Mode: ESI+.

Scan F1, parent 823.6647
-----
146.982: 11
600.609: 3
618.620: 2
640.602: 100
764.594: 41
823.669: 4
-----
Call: C46H93N2NaO6P+; most likely C46H93N2O6P as [M+Na]+. No structure assigned. Likely class: Sphingolipids. (p = 0.92). tR 23.9 min.
Assigned peaks: 146.982: C2H5NaO4P+ | 764.594: C43H84NNaO6P+ loss of C3H9N | 823.669: C46H93N2NaO6P+ (precursor)

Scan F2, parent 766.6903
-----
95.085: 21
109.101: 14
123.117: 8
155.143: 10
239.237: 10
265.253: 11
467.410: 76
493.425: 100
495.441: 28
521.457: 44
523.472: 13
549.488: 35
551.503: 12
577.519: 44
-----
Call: Level 3: TG 44:1 | C47H88O6 | [M+NH4]+. tR 26.7 min.
Assigned peaks: 95.085: C7H11+ | 109.101: C8H13+ | 123.117: C9H15+ | 155.143: C10H19O+ | 239.237: C16H31O+ | 265.253: C18H33O+ | 467.410: C29H55O4+ | 493.425: C31H57O4+ | 495.441: C31H59O4+ | 521.457: C33H61O4+ | 523.472: C33H63O4+ | 549.488: C35H65O4+ | 551.503: C35H67O4+ | 577.519: C37H69O4+

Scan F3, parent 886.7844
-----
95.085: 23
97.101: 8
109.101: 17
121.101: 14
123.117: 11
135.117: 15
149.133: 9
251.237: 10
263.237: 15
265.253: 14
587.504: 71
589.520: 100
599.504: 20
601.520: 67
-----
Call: [M+NH4]+ of TG 53:4, C56H100O6 (rule-based lipid annotation). tR 27.4 min.
Assigned peaks: 95.085: C7H11+ | 97.101: C7H13+ | 109.101: C8H13+ | 121.101: C9H13+ | 123.117: C9H15+ | 135.117: C10H15+ | 149.133: C11H17+ | 251.237: C17H31O+ | 263.237: C18H31O+ | 265.253: C18H33O+ | 587.504: C38H67O4+ | 589.520: C38H69O4+ | 599.504: C39H67O4+ | 601.520: C39H69O4+

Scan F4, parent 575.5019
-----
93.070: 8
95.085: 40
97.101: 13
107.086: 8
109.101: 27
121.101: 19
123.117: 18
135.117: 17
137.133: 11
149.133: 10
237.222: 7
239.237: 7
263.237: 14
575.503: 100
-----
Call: The ion is C37H67O4+. Likely class: Glycerolipids. (p = 0.99). tR 27.2 min.
Assigned peaks: 93.070: C7H9+ | 95.085: C7H11+ | 97.101: C7H13+ | 107.086: C8H11+ | 109.101: C8H13+ | 121.101: C9H13+ | 123.117: C9H15+ | 135.117: C10H15+ | 137.133: C10H17+ | 149.133: C11H17+ | 237.222: C16H29O+ | 239.237: C16H31O+ | 263.237: C18H31O+ | 575.503: C37H67O4+ (precursor)

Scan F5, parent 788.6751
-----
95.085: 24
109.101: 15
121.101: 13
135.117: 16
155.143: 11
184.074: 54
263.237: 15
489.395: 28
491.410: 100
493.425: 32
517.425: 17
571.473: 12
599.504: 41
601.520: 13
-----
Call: Lipid: TG 46:4 (C49H86O6, [M+NH4]+). tR 25.5 min.
Assigned peaks: 95.085: C7H11+ | 109.101: C8H13+ | 121.101: C9H13+ | 135.117: C10H15+ | 155.143: C10H19O+ | 263.237: C18H31O+ | 489.395: C31H53O4+ | 491.410: C31H55O4+ | 493.425: C31H57O4+ | 517.425: C33H57O4+ | 571.473: C37H63O4+ | 599.504: C39H67O4+ | 601.520: C39H69O4+

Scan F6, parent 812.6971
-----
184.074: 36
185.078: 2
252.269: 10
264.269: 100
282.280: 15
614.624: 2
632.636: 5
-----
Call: hexosylceramide; HexCer 18:1;O2/24:0; C48H93NO8; [M+H]+. tR 24.4 min.
Assigned peaks: 252.269: C17H34N+ | 264.269: C18H34N+ | 282.280: C18H36NO+ | 632.636: C42H82NO2+

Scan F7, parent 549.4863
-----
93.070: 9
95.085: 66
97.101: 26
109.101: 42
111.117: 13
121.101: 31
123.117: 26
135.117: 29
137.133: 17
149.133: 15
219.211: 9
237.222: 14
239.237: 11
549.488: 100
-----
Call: The ion is C35H65O4+. Likely class: Glycerolipids. (p = 0.99). tR 27.2 min.
Assigned peaks: 93.070: C7H9+ | 95.085: C7H11+ | 97.101: C7H13+ | 109.101: C8H13+ | 111.117: C8H15+ | 121.101: C9H13+ | 123.117: C9H15+ | 135.117: C10H15+ | 137.133: C10H17+ | 149.133: C11H17+ | 219.211: C16H27+ | 237.222: C16H29O+ | 239.237: C16H31O+ | 549.488: C35H65O4+ (precursor)

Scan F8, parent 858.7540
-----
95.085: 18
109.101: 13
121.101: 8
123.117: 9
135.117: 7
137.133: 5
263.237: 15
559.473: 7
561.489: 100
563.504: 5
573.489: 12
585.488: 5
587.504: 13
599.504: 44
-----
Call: [M+NH4]+ of TG 51:4, C54H96O6 (rule-based lipid annotation). tR 27.0 min.
Assigned peaks: 95.085: C7H11+ | 109.101: C8H13+ | 121.101: C9H13+ | 123.117: C9H15+ | 135.117: C10H15+ | 137.133: C10H17+ | 263.237: C18H31O+ | 559.473: C36H63O4+ | 561.489: C36H65O4+ | 563.504: C36H67O4+ | 573.489: C37H65O4+ | 585.488: C38H65O4+ | 587.504: C38H67O4+ | 599.504: C39H67O4+

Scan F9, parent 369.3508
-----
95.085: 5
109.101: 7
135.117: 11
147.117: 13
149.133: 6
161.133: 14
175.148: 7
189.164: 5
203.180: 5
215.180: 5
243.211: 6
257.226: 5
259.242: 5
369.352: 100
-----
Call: The ion is C27H45+. Likely class: Steroids and steroid derivatives. (p = 1.00). tR 29.7 min.
Assigned peaks: 95.085: C7H11+ | 109.101: C8H13+ | 135.117: C10H15+ | 147.117: C11H15+ | 149.133: C11H17+ | 161.133: C12H17+ | 175.148: C13H19+ | 189.164: C14H21+ | 203.180: C15H23+ | 215.180: C16H23+ | 243.211: C18H27+ | 257.226: C19H29+ | 259.242: C19H31+ | 369.352: C27H45+ (precursor)

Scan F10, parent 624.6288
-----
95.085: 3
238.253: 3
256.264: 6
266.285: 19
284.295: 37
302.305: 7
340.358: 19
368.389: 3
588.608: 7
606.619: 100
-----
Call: Lipid Cer 40:0;O2 (C40H81NO3, [M+H]+), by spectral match. Compound class: ceramide. tR 24.8 min.
Assigned peaks: 95.085: C7H11+ | 238.253: C16H32N+ | 256.264: C16H34NO+ | 266.285: C18H36N+ | 284.295: C18H38NO+ | 302.305: C18H40NO2+ | 340.358: C22H46NO+ | 368.389: C24H50NO+ | 588.608: C40H78NO+ loss of 2 H2O | 606.619: C40H80NO2+ loss of H2O

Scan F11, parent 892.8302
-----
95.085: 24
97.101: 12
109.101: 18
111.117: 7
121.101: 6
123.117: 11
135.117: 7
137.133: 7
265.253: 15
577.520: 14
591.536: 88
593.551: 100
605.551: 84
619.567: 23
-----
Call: [M+NH4]+ of TG 53:1, C56H106O6 (rule-based lipid annotation). tR 28.8 min.
Assigned peaks: 95.085: C7H11+ | 97.101: C7H13+ | 109.101: C8H13+ | 111.117: C8H15+ | 121.101: C9H13+ | 123.117: C9H15+ | 135.117: C10H15+ | 137.133: C10H17+ | 265.253: C18H33O+ | 577.520: C37H69O4+ | 591.536: C38H71O4+ | 593.551: C38H73O4+ | 605.551: C39H73O4+ | 619.567: C40H75O4+

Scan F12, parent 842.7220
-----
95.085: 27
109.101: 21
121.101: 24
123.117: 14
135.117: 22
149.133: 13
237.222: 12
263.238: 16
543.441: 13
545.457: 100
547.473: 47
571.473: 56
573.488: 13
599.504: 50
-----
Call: [M+NH4]+ of TG 50:5, C53H92O6 (rule-based lipid annotation). tR 26.2 min.
Assigned peaks: 95.085: C7H11+ | 109.101: C8H13+ | 121.101: C9H13+ | 123.117: C9H15+ | 135.117: C10H15+ | 149.133: C11H17+ | 237.222: C16H29O+ | 263.238: C18H31O+ | 543.441: C35H59O4+ | 545.457: C35H61O4+ | 547.473: C35H63O4+ | 571.473: C37H63O4+ | 573.488: C37H65O4+ | 599.504: C39H67O4+

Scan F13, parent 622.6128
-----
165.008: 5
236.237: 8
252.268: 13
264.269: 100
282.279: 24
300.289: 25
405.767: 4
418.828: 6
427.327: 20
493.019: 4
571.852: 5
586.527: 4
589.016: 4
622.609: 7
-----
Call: [M+H]+ of Cer 18:1;O2/22:0, C40H79NO3 (rule-based lipid annotation). tR 24.5 min.
Assigned peaks: 236.237: C16H30N+ | 252.268: C17H34N+ | 264.269: C18H34N+ | 282.279: C18H36NO+ | 300.289: C18H38NO2+ | 622.609: C40H80NO3+ (precursor)

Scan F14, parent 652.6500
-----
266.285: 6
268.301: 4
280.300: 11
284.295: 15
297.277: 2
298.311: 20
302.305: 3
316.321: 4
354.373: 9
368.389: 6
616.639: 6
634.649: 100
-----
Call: Not annotated. tR 25.4 min.

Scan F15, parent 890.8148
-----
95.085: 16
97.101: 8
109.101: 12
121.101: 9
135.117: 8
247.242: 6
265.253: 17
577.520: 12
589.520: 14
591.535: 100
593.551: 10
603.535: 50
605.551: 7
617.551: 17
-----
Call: [M+NH4]+ of TG 53:2, C56H104O6 (rule-based lipid annotation). tR 28.4 min.
Assigned peaks: 95.085: C7H11+ | 97.101: C7H13+ | 109.101: C8H13+ | 121.101: C9H13+ | 135.117: C10H15+ | 247.242: C18H31+ | 265.253: C18H33O+ | 577.520: C37H69O4+ | 589.520: C38H69O4+ | 591.535: C38H71O4+ | 593.551: C38H73O4+ | 603.535: C39H71O4+ | 605.551: C39H73O4+ | 617.551: C40H73O4+

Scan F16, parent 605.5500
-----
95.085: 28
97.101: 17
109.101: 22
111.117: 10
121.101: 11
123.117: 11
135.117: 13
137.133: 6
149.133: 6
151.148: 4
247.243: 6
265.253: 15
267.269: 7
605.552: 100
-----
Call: C39H73O4+; most likely C39H74O5 as [M+H-H2O]+. No structure assigned. Likely class: Glycerolipids. (p = 0.95). tR 24.2 min.
Assigned peaks: 95.085: C7H11+ | 97.101: C7H13+ | 109.101: C8H13+ | 111.117: C8H15+ | 121.101: C9H13+ | 123.117: C9H15+ | 135.117: C10H15+ | 137.133: C10H17+ | 149.133: C11H17+ | 151.148: C11H19+ | 247.243: C18H31+ | 265.253: C18H33O+ | 267.269: C18H35O+ | 605.552: C39H73O4+ (precursor)

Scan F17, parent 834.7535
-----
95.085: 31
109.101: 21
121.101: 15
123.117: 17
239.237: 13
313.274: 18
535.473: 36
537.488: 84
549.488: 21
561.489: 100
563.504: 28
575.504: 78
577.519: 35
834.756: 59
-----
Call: triacylglycerol; TG 49:2; C52H96O6; [M+NH4]+. tR 27.5 min.
Assigned peaks: 95.085: C7H11+ | 109.101: C8H13+ | 121.101: C9H13+ | 123.117: C9H15+ | 239.237: C16H31O+ | 313.274: C19H37O3+ | 535.473: C34H63O4+ | 537.488: C34H65O4+ | 549.488: C35H65O4+ | 561.489: C36H65O4+ | 563.504: C36H67O4+ | 575.504: C37H67O4+ | 577.519: C37H69O4+ | 834.756: C52H100NO6+ (precursor)

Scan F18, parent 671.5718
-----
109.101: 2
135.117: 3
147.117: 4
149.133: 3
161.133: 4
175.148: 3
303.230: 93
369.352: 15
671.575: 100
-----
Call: [M+Na]+ of C45H76O2. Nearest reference: CE 18:2; the fit is partial. The chain is known only by its carbons and double bonds. Compound class: cholesteryl ester. tR 28.3 min.
Assigned peaks: 161.133: C12H17+ | 303.230: C18H32NaO2+ | 369.352: C27H45+ | 671.575: C45H76NaO2+ (precursor)

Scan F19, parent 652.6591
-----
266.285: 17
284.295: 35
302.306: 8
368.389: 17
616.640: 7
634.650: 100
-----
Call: [M+H]+ of Cer 42:0;O2, C42H85NO3; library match, given at the level the spectrum supports. Belongs to ceramide. tR 25.5 min.
Assigned peaks: 266.285: C18H36N+ | 284.295: C18H38NO+ | 302.306: C18H40NO2+ | 368.389: C24H50NO+ | 616.640: C42H82NO+ loss of 2 H2O | 634.650: C42H84NO2+ loss of H2O

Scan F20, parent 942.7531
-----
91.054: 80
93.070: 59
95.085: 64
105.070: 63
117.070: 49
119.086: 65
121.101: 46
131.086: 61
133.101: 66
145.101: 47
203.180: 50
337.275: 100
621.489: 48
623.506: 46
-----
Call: Lipid: TG 58:11 (C61H96O6, [M+NH4]+). tR 26.1 min.
Assigned peaks: 91.054: C7H7+ | 93.070: C7H9+ | 95.085: C7H11+ | 105.070: C8H9+ | 117.070: C9H9+ | 119.086: C9H11+ | 121.101: C9H13+ | 131.086: C10H11+ | 133.101: C10H13+ | 145.101: C11H13+ | 203.180: C15H23+ | 337.275: C21H37O3+ | 621.489: C41H65O4+ | 623.506: C41H67O4+

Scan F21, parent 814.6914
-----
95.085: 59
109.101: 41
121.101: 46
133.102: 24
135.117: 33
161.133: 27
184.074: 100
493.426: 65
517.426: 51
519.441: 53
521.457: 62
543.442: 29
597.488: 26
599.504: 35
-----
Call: Level 3: TG 48:5 | C51H88O6 | [M+NH4]+. tR 25.8 min.
Assigned peaks: 95.085: C7H11+ | 109.101: C8H13+ | 121.101: C9H13+ | 133.102: C10H13+ | 135.117: C10H15+ | 161.133: C12H17+ | 493.426: C31H57O4+ | 517.426: C33H57O4+ | 519.441: C33H59O4+ | 521.457: C33H61O4+ | 543.442: C35H59O4+ | 597.488: C39H65O4+ | 599.504: C39H67O4+

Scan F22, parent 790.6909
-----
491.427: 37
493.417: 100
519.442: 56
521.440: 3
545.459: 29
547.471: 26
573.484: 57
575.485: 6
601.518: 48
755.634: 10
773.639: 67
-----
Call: triacylglycerol; TG 46:3; C49H88O6; [M+NH4]+. tR 26.0 min.
Assigned peaks: 519.442: C33H59O4+ | 545.459: C35H61O4+ | 547.471: C35H63O4+ | 601.518: C39H69O4+

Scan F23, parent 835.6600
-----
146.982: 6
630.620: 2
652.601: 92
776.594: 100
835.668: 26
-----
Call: [M+Na]+ of SM 42:2;O2, C47H93N2O6P. (p = 0.94). tR 23.5 min.
Assigned peaks: 146.982: C2H5NaO4P+ | 776.594: C44H84NNaO6P+ loss of C3H9N | 835.668: C47H93N2NaO6P+ (precursor)

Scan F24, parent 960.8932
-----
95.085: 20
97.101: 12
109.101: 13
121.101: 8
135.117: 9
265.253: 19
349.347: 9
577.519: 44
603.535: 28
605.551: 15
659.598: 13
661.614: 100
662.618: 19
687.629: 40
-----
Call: Level 3: TG 58:2 | C61H114O6 | [M+NH4]+. tR 29.8 min.
Assigned peaks: 95.085: C7H11+ | 97.101: C7H13+ | 109.101: C8H13+ | 121.101: C9H13+ | 135.117: C10H15+ | 265.253: C18H33O+ | 349.347: C24H45O+ | 577.519: C37H69O4+ | 603.535: C39H71O4+ | 605.551: C39H73O4+ | 659.598: C43H79O4+ | 661.614: C43H81O4+ | 687.629: C45H83O4+

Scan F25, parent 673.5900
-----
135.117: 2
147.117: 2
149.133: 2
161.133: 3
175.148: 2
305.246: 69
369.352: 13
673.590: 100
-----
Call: C45H78NaO2+; most likely C45H78O2 as [M+Na]+. No structure assigned. Likely class: Steroids and steroid derivatives. (p = 0.95). tR 29.0 min.
Assigned peaks: 161.133: C12H17+ | 305.246: C18H34NaO2+ | 369.352: C27H45+ | 673.590: C45H78NaO2+ (precursor)

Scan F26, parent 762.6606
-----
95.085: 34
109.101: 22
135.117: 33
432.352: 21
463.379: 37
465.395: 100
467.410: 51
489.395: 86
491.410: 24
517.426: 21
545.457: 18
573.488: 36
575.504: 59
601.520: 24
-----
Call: triacylglycerol; TG 44:3; C47H84O6; [M+NH4]+. tR 25.5 min.
Assigned peaks: 95.085: C7H11+ | 109.101: C8H13+ | 135.117: C10H15+ | 463.379: C29H51O4+ | 465.395: C29H53O4+ | 467.410: C29H55O4+ | 489.395: C31H53O4+ | 491.410: C31H55O4+ | 517.426: C33H57O4+ | 545.457: C35H61O4+ | 573.488: C37H65O4+ | 575.504: C37H67O4+ | 601.520: C39H69O4+

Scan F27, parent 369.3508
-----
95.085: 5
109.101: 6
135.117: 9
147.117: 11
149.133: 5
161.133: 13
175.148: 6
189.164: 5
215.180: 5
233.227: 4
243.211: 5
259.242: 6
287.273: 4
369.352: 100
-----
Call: The ion is C27H45+. Likely class: Steroids and steroid derivatives. (p = 1.00). tR 30.4 min.
Assigned peaks: 95.085: C7H11+ | 109.101: C8H13+ | 135.117: C10H15+ | 147.117: C11H15+ | 149.133: C11H17+ | 161.133: C12H17+ | 175.148: C13H19+ | 189.164: C14H21+ | 215.180: C16H23+ | 233.227: C17H29+ | 243.211: C18H27+ | 259.242: C19H31+ | 287.273: C21H35+ loss of C6H10 | 369.352: C27H45+ (precursor)

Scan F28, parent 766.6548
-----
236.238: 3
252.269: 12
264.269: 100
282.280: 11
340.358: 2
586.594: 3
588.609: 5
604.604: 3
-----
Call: C46H88NO7+; most likely C46H89NO8 as [M+H-H2O]+. No structure assigned. Likely class: Sphingolipids. (p = 0.99). tR 23.5 min.
Assigned peaks: 252.269: C17H34N+ | 264.269: C18H34N+ | 282.280: C18H36NO+ | 588.609: C40H78NO+

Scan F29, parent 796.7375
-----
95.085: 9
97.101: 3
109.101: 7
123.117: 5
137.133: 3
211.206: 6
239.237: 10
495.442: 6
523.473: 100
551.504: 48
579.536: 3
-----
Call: Lipid: TG 46:0 (C49H94O6, [M+NH4]+). tR 27.6 min.
Assigned peaks: 95.085: C7H11+ | 109.101: C8H13+ | 123.117: C9H15+ | 211.206: C14H27O+ | 239.237: C16H31O+ | 495.442: C31H59O4+ | 523.473: C33H63O4+ | 551.504: C35H67O4+

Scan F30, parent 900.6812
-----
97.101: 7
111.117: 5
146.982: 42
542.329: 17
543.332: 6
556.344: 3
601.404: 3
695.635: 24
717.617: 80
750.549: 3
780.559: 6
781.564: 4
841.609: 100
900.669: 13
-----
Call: C52H96NNaO7P+; most likely C52H96NO7P as [M+Na]+. No structure assigned. Likely class: Glycerophospholipids. (p = 0.95). tR 24.0 min.
Assigned peaks: 97.101: C7H13+ | 111.117: C8H15+ | 146.982: C2H5NaO4P+ | 695.635: C47H83O3+ | 841.609: C49H87NaO7P+ loss of C3H9N

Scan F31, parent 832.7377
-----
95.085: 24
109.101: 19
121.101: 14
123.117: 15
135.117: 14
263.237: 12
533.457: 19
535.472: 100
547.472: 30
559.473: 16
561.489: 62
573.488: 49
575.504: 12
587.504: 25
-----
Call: [M+NH4]+ of TG 49:3, C52H94O6 (rule-based lipid annotation). Only the total of carbons and double bonds is known. tR 26.9 min.
Assigned peaks: 95.085: C7H11+ | 109.101: C8H13+ | 121.101: C9H13+ | 123.117: C9H15+ | 135.117: C10H15+ | 263.237: C18H31O+ | 533.457: C34H61O4+ | 535.472: C34H63O4+ | 547.472: C35H63O4+ | 559.473: C36H63O4+ | 561.489: C36H65O4+ | 573.488: C37H65O4+ | 575.504: C37H67O4+ | 587.504: C38H67O4+

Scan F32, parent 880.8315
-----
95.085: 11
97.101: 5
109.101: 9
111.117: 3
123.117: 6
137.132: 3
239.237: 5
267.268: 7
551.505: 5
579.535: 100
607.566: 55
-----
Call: Level 3: TG 52:0 | C55H106O6 | [M+NH4]+. Sum composition; the individual chains are not resolved. tR 29.4 min.
Assigned peaks: 95.085: C7H11+ | 97.101: C7H13+ | 109.101: C8H13+ | 123.117: C9H15+ | 239.237: C16H31O+ | 267.268: C18H35O+ | 551.505: C35H67O4+ | 579.535: C37H71O4+ | 607.566: C39H75O4+

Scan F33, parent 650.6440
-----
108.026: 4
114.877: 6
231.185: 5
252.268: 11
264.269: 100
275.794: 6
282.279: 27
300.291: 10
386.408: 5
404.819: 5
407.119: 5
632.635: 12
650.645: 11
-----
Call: Fragments are those of a ceramide. Mass fits Cer 18:1;O2/24:0, C42H83NO3, as [M+H]+. Double-bond positions are not determined. tR 25.3 min.
Assigned peaks: 264.269: C18H34N+ | 282.279: C18H36NO+ | 632.635: C42H82NO2+ loss of H2O | 650.645: C42H84NO3+ (precursor)

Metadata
Instrument: LTQ Velos ETD
Sample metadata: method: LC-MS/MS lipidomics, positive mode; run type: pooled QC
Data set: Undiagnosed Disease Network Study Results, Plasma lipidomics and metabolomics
